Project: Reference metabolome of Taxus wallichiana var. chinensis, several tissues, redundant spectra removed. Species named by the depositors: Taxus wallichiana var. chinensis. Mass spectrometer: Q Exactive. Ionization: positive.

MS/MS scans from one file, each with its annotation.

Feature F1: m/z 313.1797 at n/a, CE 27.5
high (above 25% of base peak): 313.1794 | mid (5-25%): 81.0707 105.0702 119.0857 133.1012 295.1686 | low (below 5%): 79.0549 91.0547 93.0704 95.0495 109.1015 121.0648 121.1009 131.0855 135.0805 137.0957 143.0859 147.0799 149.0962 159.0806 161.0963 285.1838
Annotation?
The ion is C20H25O3+.

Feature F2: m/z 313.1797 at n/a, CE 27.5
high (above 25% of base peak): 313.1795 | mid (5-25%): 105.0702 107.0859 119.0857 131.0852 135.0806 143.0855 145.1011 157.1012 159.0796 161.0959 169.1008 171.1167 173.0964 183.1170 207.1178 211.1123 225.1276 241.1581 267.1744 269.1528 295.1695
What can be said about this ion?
The ion is C20H25O3+.

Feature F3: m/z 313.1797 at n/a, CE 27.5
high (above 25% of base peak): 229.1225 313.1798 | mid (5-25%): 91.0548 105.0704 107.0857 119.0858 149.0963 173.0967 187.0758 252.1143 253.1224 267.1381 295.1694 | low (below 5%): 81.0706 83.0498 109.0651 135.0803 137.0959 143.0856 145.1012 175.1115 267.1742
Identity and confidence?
The ion is C20H25O3+.

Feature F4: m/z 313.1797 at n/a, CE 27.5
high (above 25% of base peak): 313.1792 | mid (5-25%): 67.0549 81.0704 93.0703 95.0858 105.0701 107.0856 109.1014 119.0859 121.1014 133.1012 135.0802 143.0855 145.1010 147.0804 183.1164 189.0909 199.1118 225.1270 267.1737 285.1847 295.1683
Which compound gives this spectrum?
The ion is C20H25O3+.

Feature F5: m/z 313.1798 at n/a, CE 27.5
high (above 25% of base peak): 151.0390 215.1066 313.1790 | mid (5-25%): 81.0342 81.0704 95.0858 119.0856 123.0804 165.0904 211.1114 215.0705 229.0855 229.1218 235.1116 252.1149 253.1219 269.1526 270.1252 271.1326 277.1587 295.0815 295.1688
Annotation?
The ion is C20H25O3+.

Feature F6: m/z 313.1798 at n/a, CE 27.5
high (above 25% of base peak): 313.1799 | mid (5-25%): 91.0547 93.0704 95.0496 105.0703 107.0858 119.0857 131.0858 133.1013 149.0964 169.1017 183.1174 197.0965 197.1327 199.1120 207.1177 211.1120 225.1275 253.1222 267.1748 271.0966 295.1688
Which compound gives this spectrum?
The ion is C20H25O3+.

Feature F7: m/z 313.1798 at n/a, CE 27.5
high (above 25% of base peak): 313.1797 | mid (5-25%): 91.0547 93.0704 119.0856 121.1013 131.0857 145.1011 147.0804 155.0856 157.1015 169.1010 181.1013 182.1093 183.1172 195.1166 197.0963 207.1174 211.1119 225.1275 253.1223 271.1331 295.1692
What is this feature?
The ion is C20H25O3+.

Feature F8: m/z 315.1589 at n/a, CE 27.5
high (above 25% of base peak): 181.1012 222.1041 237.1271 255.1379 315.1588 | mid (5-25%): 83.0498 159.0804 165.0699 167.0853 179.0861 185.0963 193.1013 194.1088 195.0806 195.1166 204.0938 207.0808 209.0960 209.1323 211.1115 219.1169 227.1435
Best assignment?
The ion is C19H23O4+.
